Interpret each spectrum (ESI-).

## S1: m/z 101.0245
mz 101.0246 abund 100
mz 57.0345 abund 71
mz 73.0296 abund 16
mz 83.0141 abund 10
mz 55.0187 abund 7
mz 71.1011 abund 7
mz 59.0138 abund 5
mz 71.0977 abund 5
Ion formula C4H5O3-; adduct and structure open. CE 27.5.
Assigned peaks: 101.0246 = C4H5O3- precursor | 83.0141 = C4H3O2- loss of H2O | 73.0296 = C3H5O2- loss of CO | 59.0138 = C2H3O2- loss of C2H2O | 57.0345 = C3H5O- loss of CO2 | 55.0187 = C3H3O- loss of CH2O2

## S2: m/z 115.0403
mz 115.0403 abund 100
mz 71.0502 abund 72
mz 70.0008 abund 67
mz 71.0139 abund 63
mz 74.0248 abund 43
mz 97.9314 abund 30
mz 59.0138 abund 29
Ion C5H7O3-, likely [M-H]- of C5H8O3; structure open. CE 27.5.
Chance of each structure for C5H8O3 [M-H]-: 5-oxopentanoate, O=CCCCC(=O)O 34% | none of these 66%
Assigned peaks: 115.0403 = C5H7O3- precursor | 71.0502 = C4H7O- loss of CO2 | 71.0139 = C3H3O2- loss of C2H4O | 59.0138 = C2H3O2- loss of C3H4O

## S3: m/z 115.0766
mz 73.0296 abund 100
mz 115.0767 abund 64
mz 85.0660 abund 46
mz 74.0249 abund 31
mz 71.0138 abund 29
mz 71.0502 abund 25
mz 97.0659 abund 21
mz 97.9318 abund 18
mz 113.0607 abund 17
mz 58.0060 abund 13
Ion C6H11O2-, likely [M-H]- of C6H12O2; structure open. CE 27.5.
Chance of each structure for C6H12O2 [M-H]-: 1-hydroxy-4-methylpentan-2-one, CC(C)CC(=O)CO 24% | 1-(hydroxymethyl)-3-methylcyclobutan-1-ol, CC1CC(O)(CO)C1 7% | 2,2,3-trimethylcyclopropane-1,1-diol, CC1C(C)(C)C1(O)O 4% | 1-(hydroxymethyl)-2,2-dimethylcyclopropan-1-ol, CC1(C)CC1(O)CO 4% | none of these 61%
Assigned peaks: 115.0767 = C6H11O2- precursor | 97.0659 = C6H9O- loss of H2O | 85.0660 = C5H9O- loss of CH2O | 73.0296 = C3H5O2- loss of C3H6 | 71.0502 = C4H7O- loss of C2H4O | 71.0138 = C3H3O2- loss of C3H8

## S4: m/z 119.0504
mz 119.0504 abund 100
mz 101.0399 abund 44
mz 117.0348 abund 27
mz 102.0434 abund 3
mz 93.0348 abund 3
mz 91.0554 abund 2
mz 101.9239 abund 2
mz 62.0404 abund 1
Ion C8H7O-, likely [M-H]- of C8H8O; structure open. CE 27.5.
Chance of each structure for C8H8O [M-H]-: Phenylacetaldehyde, O=CCc1ccccc1 38% | Acetophenone, CC(=O)c1ccccc1 10% | cyclooctatetraenol, OC1=CC=CC=CC=C1 7% | none of these 45%
Assigned peaks: 119.0504 = C8H7O- precursor | 101.0399 = C8H5- loss of H2O | 93.0348 = C6H5O- loss of C2H2 | 91.0554 = C7H7- loss of CO

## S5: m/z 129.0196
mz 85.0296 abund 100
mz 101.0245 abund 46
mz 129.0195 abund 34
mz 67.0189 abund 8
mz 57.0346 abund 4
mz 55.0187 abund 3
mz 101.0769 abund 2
Ion C5H5O4-, likely [M-H]- of C5H6O4; structure open. CE 27.5.
Chance of each structure for C5H6O4 [M-H]-: Citraconic acid, CC(=CC(=O)O)C(=O)O 41% | 2-methyl-3,4-dioxobutanoic acid, CC(C(=O)O)C(=O)C=O 7% | O=C1CCC(C(=O)O)O1 4% | 2,5-dioxopentanoic acid, O=CCCC(=O)C(=O)O 4% | none of these 44%
Assigned peaks: 129.0195 = C5H5O4- precursor | 101.0245 = C4H5O3- loss of CO | 85.0296 = C4H5O2- loss of CO2 | 67.0189 = C4H3O- loss of CH2O3 | 57.0346 = C3H5O- loss of C2O3

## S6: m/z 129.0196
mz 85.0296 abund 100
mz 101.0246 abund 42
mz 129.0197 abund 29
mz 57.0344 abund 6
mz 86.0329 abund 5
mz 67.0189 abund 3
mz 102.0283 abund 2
Ion C5H5O4-, likely [M-H]- of C5H6O4; structure open. CE 27.5.
Chance of each structure for C5H6O4 [M-H]-: Citraconic acid, CC(=CC(=O)O)C(=O)O 42% | 2-methyl-3,4-dioxobutanoic acid, CC(C(=O)O)C(=O)C=O 7% | O=C1CCC(C(=O)O)O1 4% | 2,5-dioxopentanoic acid, O=CCCC(=O)C(=O)O 4% | none of these 43%
Assigned peaks: 129.0197 = C5H5O4- precursor | 101.0246 = C4H5O3- loss of CO | 85.0296 = C4H5O2- loss of CO2 | 57.0344 = C3H5O- loss of C2O3

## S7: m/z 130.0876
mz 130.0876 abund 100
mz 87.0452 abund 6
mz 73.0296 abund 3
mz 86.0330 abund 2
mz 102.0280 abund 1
Ion formula C6H12NO2-; adduct and structure open. CE 27.5.
Assigned peaks: 130.0876 = C6H12NO2- precursor | 87.0452 = C4H7O2- loss of C2H5N | 73.0296 = C3H5O2- loss of C3H7N

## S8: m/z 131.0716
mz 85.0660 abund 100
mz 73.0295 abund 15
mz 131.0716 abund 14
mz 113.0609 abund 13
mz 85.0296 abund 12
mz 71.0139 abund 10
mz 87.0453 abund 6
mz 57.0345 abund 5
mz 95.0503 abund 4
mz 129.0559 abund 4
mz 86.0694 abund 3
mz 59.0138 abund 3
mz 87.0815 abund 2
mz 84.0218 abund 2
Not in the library, but it fragments like 4-hydroxycyclohexanecarboxylic acid (O=C(O)C1CCC(O)CC1) offset by -12.0000 = -C. Likely C6H12O3, observed as [M-H]-. The link is tentative. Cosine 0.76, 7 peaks. CE 27.5.
Assigned peaks: 131.0716 = C6H11O3- precursor | 113.0609 = C6H9O2- loss of H2O | 95.0503 = C6H7O- loss of 2 H2O | 87.0815 = C5H11O- loss of CO2 | 85.0660 = C5H9O- loss of CH2O2 | 59.0138 = C2H3O2- loss of C4H8O | 57.0345 = C3H5O- loss of C3H6O2

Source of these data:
Study organism: Rhynchosia volubilis
MS platform: Q Exactive
Title: Reference metabolome of Rhynchosia volubilis, several tissues, redundant spectra removed
